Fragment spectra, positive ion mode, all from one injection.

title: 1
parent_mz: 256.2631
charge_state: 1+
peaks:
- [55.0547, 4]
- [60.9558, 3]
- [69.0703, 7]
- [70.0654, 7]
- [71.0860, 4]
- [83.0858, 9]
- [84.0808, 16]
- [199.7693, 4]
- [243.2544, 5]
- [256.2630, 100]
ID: C16H34NO+; most likely C16H33NO as [M+H]+. No structure assigned. Estimated probability 0.82. RT 8.5 min.
Assigned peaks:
  55.0547 C4H7+
  69.0703 C5H9+
  70.0654 C4H8N+
  71.0860 C5H11+
  83.0858 C6H11+
  84.0808 C5H10N+
  256.2630 C16H34NO+ (precursor)

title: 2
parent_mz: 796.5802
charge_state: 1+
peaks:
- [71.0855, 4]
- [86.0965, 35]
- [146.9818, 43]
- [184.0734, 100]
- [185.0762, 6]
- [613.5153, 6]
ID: Tentative composition C45H83NO8P+. RT 7.9 min.
Assigned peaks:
  71.0855 C5H11+
  86.0965 C5H12N+
  184.0734 C5H15NO4P+

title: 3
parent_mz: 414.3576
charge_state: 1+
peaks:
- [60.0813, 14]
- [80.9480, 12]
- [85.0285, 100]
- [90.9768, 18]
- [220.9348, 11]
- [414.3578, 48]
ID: acylcarnitine; CAR 17:0; C24H47NO4; [M+H]+. Branching and the place of the chain on the backbone are not determined. RT 7.1 min.
Assigned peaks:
  60.0813 C3H10N+
  85.0285 C4H5O2+
  414.3578 C24H48NO4+ (precursor)

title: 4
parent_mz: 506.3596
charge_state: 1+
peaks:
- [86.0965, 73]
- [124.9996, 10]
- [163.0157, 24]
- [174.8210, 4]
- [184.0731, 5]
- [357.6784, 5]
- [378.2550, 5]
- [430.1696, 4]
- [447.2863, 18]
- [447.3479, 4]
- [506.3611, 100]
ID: Ion formula C26H53NO6P+; adduct and structure open. Estimated probability 1.00. RT 6.9 min.
Assigned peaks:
  86.0965 C5H12N+
  124.9996 C2H6O4P+
  163.0157 C5H8O4P+
  184.0731 C5H15NO4P+
  447.2863 C23H44O6P+
  506.3611 C26H53NO6P+ (precursor)

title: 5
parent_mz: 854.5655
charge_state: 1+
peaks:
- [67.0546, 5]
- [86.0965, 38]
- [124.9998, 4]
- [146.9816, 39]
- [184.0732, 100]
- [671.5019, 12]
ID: Ion formula C48H82NNaO8P+; adduct and structure open. Likely class: Glycerophospholipids. This ion alone may not settle the call. Estimated probability 0.94. RT 7.8 min.
Assigned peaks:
  67.0546 C5H7+
  86.0965 C5H12N+
  146.9816 C2H5NaO4P+

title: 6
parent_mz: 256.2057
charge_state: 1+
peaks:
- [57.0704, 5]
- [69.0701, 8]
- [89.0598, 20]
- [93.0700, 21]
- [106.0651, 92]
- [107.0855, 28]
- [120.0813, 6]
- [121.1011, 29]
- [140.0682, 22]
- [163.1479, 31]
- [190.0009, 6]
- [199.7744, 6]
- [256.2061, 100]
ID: Ion formula C18H26N+; adduct and structure open. Estimated probability 1.00. RT 7.8 min.
Assigned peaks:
  57.0704 C4H9+
  69.0701 C5H9+
  93.0700 C7H9+
  106.0651 C7H8N+
  107.0855 C8H11+
  120.0813 C8H10N+
  121.1011 C9H13+
  163.1479 C12H19+
  256.2061 C18H26N+ (precursor)

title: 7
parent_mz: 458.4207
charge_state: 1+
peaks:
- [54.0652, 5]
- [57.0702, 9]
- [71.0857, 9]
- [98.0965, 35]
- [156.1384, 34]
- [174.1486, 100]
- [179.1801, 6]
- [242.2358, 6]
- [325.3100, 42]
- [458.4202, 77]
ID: Ion formula C27H56NO4+; adduct and structure open. Estimated probability 0.99. RT 7.9 min.
Assigned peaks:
  57.0702 C4H9+
  71.0857 C5H11+
  98.0965 C6H12N+
  156.1384 C9H18NO+
  174.1486 C9H20NO2+
  179.1801 C13H23+
  325.3100 C21H41O2+
  458.4202 C27H56NO4+ (precursor)

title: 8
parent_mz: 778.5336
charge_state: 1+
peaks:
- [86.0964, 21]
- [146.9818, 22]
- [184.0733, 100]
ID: C44H77NO8P+; most likely C44H76NO8P as [M+H]+. No structure assigned. Estimated probability 0.95. RT 7.7 min.
Assigned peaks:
  86.0964 C5H12N+
  184.0733 C5H15NO4P+

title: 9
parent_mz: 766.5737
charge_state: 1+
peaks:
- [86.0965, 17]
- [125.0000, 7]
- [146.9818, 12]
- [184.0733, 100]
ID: Ion formula C44H81NO7P+; adduct and structure open. Estimated probability 0.99. RT 8.2 min.
Assigned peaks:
  86.0965 C5H12N+
  125.0000 C2H6O4P+
  184.0733 C5H15NO4P+

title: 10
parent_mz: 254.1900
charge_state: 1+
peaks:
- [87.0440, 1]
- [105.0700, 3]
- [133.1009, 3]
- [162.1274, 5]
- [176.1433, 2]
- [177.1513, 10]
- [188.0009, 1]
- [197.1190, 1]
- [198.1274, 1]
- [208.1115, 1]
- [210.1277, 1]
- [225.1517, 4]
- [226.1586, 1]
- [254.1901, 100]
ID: Ion formula C18H24N+; adduct and structure open. Likely class: Benzene and substituted derivatives. Estimated probability 0.98. RT 7.7 min.
Assigned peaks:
  105.0700 C8H9+
  133.1009 C10H13+
  162.1274 C11H16N+
  176.1433 C12H18N+
  177.1513 C12H19N+•
  198.1274 C14H16N+
  210.1277 C15H16N+
  225.1517 C16H19N+•
  226.1586 C16H20N+
  254.1901 C18H24N+ (precursor)

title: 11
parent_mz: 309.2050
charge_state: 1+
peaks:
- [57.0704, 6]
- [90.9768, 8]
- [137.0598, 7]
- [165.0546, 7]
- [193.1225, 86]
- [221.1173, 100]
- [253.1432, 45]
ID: C18H29O4+; most likely C18H28O4 as [M+H]+. No structure assigned. Estimated probability 0.98. RT 6.7 min.
Assigned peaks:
  57.0704 C4H9+
  137.0598 C8H9O2+
  165.0546 C9H9O3+
  193.1225 C12H17O2+
  221.1173 C13H17O3+
  253.1432 C14H21O4+

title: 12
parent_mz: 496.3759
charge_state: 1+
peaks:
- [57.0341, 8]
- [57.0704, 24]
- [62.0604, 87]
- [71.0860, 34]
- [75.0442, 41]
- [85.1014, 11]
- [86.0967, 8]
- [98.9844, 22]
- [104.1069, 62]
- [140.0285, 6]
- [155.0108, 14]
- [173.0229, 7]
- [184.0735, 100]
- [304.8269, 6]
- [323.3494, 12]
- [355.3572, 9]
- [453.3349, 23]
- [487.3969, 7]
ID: Ion formula C25H55NO6P+; adduct and structure open. Likely class: Glycerophospholipids. Estimated probability 1.00. RT 7.7 min.
Assigned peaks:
  57.0341 C3H5O+
  57.0704 C4H9+
  62.0604 C2H8NO+
  71.0860 C5H11+
  75.0442 C3H7O2+
  85.1014 C6H13+
  86.0967 C5H12N+
  98.9844 H4O4P+
  104.1069 C5H14NO+
  155.0108 C3H8O5P+
  184.0735 C5H15NO4P+
  355.3572 C23H47O2+
  453.3349 C23H50O6P+

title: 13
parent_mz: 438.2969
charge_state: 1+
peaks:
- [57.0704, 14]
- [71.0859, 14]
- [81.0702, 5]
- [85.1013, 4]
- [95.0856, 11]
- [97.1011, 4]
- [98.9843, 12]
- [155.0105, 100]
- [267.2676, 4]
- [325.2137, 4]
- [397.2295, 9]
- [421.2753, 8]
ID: Ion formula C21H45NO6P+; adduct and structure open. Estimated probability 0.99. RT 8.2 min.
Assigned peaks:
  57.0704 C4H9+
  71.0859 C5H11+
  81.0702 C6H9+
  85.1013 C6H13+
  95.0856 C7H11+
  97.1011 C7H13+
  98.9843 H4O4P+
  155.0105 C3H8O5P+
  267.2676 C18H35O+
  325.2137 C15H34O5P+
Structure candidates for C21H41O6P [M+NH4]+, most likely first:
  CPA(18:0/0:0), CCCCCCCCCCCCCCCCCC(=O)OCC1COP(=O)(O)O1, p=0.45
  CCCCCCCC=CCCCCCCCCC1OCC(COP(=O)(O)O)O1, p=0.03
  something else, p=0.52

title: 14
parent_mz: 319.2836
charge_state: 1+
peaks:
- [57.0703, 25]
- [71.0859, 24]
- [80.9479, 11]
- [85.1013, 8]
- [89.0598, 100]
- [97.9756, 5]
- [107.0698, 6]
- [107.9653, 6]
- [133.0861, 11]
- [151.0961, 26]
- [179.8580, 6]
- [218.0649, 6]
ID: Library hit: Triethylene Glycol Monododecyl Ether; C18H38O4; [M+H]+; CCCCCCCCCCCCOCCOCCOCCO. Chain, branch and double-bond positions are not determined. RT 7.2 min.
Assigned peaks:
  57.0703 C4H9+
  71.0859 C5H11+
  85.1013 C6H13+
  107.0698 C4H11O3+
  151.0961 C6H15O4+

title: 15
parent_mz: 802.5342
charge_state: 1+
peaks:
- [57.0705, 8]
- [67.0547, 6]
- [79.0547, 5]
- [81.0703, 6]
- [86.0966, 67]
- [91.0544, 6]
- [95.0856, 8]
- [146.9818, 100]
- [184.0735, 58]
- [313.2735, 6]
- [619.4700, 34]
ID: Ion formula C44H78NNaO8P+; adduct and structure open. Estimated probability 0.97. RT 8.8 min.
Assigned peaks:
  57.0705 C4H9+
  67.0547 C5H7+
  79.0547 C6H7+
  81.0703 C6H9+
  86.0966 C5H12N+
  91.0544 C7H7+
  95.0856 C7H11+
  146.9818 C2H5NaO4P+
  313.2735 C19H37O3+

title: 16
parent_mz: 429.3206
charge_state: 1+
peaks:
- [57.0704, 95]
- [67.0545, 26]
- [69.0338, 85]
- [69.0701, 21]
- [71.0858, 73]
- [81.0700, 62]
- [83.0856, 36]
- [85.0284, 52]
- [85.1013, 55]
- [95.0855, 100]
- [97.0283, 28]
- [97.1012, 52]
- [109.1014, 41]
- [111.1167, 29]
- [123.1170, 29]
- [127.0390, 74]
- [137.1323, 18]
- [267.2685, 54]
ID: Ion formula C24H45O6+; adduct and structure open. Estimated probability 0.99. RT 7.5 min.
Assigned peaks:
  57.0704 C4H9+
  67.0545 C5H7+
  69.0338 C4H5O+
  69.0701 C5H9+
  71.0858 C5H11+
  81.0700 C6H9+
  83.0856 C6H11+
  85.0284 C4H5O2+
  85.1013 C6H13+
  95.0855 C7H11+
  97.0283 C5H5O2+
  97.1012 C7H13+
  109.1014 C8H13+
  111.1167 C8H15+
  123.1170 C9H15+
  127.0390 C6H7O3+
  137.1323 C10H17+
  267.2685 C18H35O+

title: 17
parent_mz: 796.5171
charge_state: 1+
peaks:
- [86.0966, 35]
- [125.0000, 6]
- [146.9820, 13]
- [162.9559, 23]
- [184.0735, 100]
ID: Unassigned. RT 8.2 min.

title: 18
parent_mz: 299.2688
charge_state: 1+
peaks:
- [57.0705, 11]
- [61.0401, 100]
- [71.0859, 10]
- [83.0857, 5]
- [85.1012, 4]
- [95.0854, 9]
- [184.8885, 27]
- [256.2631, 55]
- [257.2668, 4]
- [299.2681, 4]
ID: C17H35N2O2+; most likely C17H34N2O2 as [M+H]+. No structure assigned. Estimated probability 0.91. RT 7.9 min.
Assigned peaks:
  57.0705 C4H9+
  71.0859 C5H11+
  83.0857 C6H11+
  85.1012 C6H13+
  95.0854 C7H11+
  256.2631 C16H34NO+
  299.2681 C17H35N2O2+ (precursor)
Structure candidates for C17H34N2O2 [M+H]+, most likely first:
  N-carbamoylhexadecanamide, CCCCCCCCCCCCCCCC(=O)NC(N)=O, p=0.27
  something else, p=0.73

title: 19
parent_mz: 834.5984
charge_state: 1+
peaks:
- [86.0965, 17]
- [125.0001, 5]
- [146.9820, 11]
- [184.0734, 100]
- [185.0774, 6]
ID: [M+H]+ of PC 40:6, C48H84NO8P. Estimated probability 0.96. RT 8.5 min.
Assigned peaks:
  86.0965 C5H12N+
  125.0001 C2H6O4P+
  184.0734 C5H15NO4P+

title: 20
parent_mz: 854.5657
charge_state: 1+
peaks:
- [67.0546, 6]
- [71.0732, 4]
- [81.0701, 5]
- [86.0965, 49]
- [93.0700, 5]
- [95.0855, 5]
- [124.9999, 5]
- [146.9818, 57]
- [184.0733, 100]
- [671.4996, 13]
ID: Ion formula C48H82NNaO8P+; adduct and structure open. This ion alone may not settle the call. Estimated probability 0.95. RT 7.2 min.
Assigned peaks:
  67.0546 C5H7+
  81.0701 C6H9+
  86.0965 C5H12N+
  93.0700 C7H9+
  95.0855 C7H11+
  146.9818 C2H5NaO4P+

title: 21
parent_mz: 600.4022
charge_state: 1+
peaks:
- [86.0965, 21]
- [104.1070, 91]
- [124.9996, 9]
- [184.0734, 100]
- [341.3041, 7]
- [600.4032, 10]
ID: [M+H]+ of LPC 24:4, C32H58NO7P (rule-based lipid annotation). RT 7.1 min.
Assigned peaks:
  86.0965 C5H12N+
  104.1070 C5H14NO+
  124.9996 C2H6O4P+
  184.0734 C5H15NO4P+
  341.3041 C21H41O3+
  600.4032 C32H59NO7P+ (precursor)

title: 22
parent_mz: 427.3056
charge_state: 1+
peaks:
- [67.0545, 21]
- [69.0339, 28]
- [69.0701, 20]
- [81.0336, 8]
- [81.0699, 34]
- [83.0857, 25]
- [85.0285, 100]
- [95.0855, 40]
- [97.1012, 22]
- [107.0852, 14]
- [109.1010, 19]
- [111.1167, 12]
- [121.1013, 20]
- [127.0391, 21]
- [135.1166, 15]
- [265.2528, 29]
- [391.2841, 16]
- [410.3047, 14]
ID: Ion formula C24H43O6+; adduct and structure open. Estimated probability 0.98. RT 7.0 min.
Assigned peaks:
  67.0545 C5H7+
  69.0339 C4H5O+
  69.0701 C5H9+
  81.0336 C5H5O+
  81.0699 C6H9+
  83.0857 C6H11+
  85.0285 C4H5O2+
  95.0855 C7H11+
  97.1012 C7H13+
  107.0852 C8H11+
  109.1010 C8H13+
  111.1167 C8H15+
  121.1013 C9H13+
  127.0391 C6H7O3+
  135.1166 C10H15+
  265.2528 C18H33O+
  391.2841 C24H39O4+

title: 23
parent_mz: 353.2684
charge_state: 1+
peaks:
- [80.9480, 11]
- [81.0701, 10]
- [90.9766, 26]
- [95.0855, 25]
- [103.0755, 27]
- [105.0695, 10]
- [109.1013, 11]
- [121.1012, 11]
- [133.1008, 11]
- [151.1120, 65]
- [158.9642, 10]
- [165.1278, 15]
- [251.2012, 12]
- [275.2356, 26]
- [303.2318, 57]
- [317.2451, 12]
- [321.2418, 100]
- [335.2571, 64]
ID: C21H37O4+; most likely C21H36O4 as [M+H]+. No structure assigned. Estimated probability 0.83. RT 6.8 min.
Assigned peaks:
  81.0701 C6H9+
  95.0855 C7H11+
  103.0755 C5H11O2+
  105.0695 C8H9+
  109.1013 C8H13+
  121.1012 C9H13+
  133.1008 C10H13+
  151.1120 C10H15O+
  165.1278 C11H17O+
  251.2012 C16H27O2+
  303.2318 C20H31O2+
  321.2418 C20H33O3+
  335.2571 C21H35O3+

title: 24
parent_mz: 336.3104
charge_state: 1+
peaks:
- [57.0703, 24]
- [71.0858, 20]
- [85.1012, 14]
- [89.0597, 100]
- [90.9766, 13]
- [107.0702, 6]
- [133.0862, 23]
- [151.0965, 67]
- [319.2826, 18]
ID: Triethylene Glycol Monododecyl Ether, CCCCCCCCCCCCOCCOCCOCCO or a close isomer (C18H38O4, [M+NH4]+). Estimated probability 0.92. RT 7.2 min.
Assigned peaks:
  57.0703 C4H9+
  71.0858 C5H11+
  85.1012 C6H13+
  107.0702 C4H11O3+
  151.0965 C6H15O4+
Structure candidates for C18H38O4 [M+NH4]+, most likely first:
  Triethylene Glycol Monododecyl Ether, CCCCCCCCCCCCOCCOCCOCCO, p=0.47
  2-[2-[2-(10-methylundecoxy)ethoxy]ethoxy]ethanol, CC(C)CCCCCCCCCOCCOCCOCCO, p=0.06
  2-[2-[2-(3-methylundecoxy)ethoxy]ethoxy]ethanol, CCCCCCCCC(C)CCOCCOCCOCCO, p=0.05
  2-[2-[2-(9-methylundecoxy)ethoxy]ethoxy]ethanol, CCC(C)CCCCCCCCOCCOCCOCCO, p=0.04
  2-[2-[2-(5-methylundecoxy)ethoxy]ethoxy]ethanol, CCCCCCC(C)CCCCOCCOCCOCCO, p=0.03
  something else, p=0.35

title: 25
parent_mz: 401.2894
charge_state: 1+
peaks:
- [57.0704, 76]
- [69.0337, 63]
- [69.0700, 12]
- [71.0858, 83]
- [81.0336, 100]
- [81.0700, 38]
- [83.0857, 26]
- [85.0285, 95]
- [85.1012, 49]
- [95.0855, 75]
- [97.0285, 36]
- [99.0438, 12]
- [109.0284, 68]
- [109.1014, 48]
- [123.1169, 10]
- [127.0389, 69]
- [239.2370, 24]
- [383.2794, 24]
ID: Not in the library, but it fragments like Ascorbyl palmitate (CCCCCCCCCCCCCCCC(=O)OCC(O)C1OC(=O)C(O)=C1O) offset by -13.9793 = +H2 -O. (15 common, 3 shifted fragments) Ion C22H41O6+, neutral C22H40O6. Likely change: a carbonyl reduced to CH2. The formula is firmer than the structure. RT 6.9 min.
Assigned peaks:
  57.0704 C4H9+
  69.0337 C4H5O+
  69.0700 C5H9+
  71.0858 C5H11+
  81.0336 C5H5O+
  81.0700 C6H9+
  83.0857 C6H11+
  85.0285 C4H5O2+
  85.1012 C6H13+
  95.0855 C7H11+
  97.0285 C5H5O2+
  99.0438 C5H7O2+
  109.1014 C8H13+
  123.1169 C9H15+
  127.0389 C6H7O3+
  239.2370 C16H31O+

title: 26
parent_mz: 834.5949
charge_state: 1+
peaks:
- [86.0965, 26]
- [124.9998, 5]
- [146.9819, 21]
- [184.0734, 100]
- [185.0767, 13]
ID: [M+H]+ of PC 40:6, C48H84NO8P. Estimated probability 0.96. RT 8.0 min.
Assigned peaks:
  86.0965 C5H12N+
  124.9998 C2H6O4P+
  184.0734 C5H15NO4P+

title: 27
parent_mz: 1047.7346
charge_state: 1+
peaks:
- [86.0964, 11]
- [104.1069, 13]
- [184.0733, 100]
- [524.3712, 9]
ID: Ion formula C52H109N2O14P2+; adduct and structure open. Estimated probability 0.99. RT 6.8 min.
Assigned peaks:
  86.0964 C5H12N+
  104.1069 C5H14NO+
  184.0733 C5H15NO4P+

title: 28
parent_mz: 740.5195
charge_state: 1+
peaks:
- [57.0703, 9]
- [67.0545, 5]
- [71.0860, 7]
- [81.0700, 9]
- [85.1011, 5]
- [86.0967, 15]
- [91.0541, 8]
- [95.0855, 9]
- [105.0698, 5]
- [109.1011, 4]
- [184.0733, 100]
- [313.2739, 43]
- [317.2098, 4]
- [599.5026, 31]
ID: Ion formula C41H75NO8P+; adduct and structure open. Likely class: Glycerophospholipids. Estimated probability 1.00. RT 9.1 min.
Assigned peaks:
  57.0703 C4H9+
  67.0545 C5H7+
  71.0860 C5H11+
  81.0700 C6H9+
  85.1011 C6H13+
  86.0967 C5H12N+
  91.0541 C7H7+
  95.0855 C7H11+
  105.0698 C8H9+
  109.1011 C8H13+
  184.0733 C5H15NO4P+
  313.2739 C19H37O3+
  317.2098 C20H29O3+
  599.5026 C39H67O4+

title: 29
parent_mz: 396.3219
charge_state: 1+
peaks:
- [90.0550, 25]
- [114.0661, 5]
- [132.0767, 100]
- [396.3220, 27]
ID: C22H42N3O3+; most likely C22H41N3O3 as [M+H]+. No structure assigned. Likely class: Carboxylic acids and derivatives. Estimated probability 0.97. RT 6.7 min.
Assigned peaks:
  90.0550 C3H8NO2+
  114.0661 C4H8N3O+
  132.0767 C4H10N3O2+
  396.3220 C22H42N3O3+ (precursor)

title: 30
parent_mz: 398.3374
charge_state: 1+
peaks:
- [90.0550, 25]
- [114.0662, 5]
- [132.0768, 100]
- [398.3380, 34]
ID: C22H44N3O3+; most likely C22H43N3O3 as [M+H]+. No structure assigned. Estimated probability 0.98. RT 7.2 min.
Assigned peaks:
  90.0550 C3H8NO2+
  114.0662 C4H8N3O+
  132.0768 C4H10N3O2+
  398.3380 C22H44N3O3+ (precursor)
Structure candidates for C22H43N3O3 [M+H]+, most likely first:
  2-[methyl-(N-octadecanoylcarbamimidoyl)amino]acetic acid, CCCCCCCCCCCCCCCCCC(=O)NC(=N)N(C)CC(=O)O, p=0.10
  something else, p=0.90
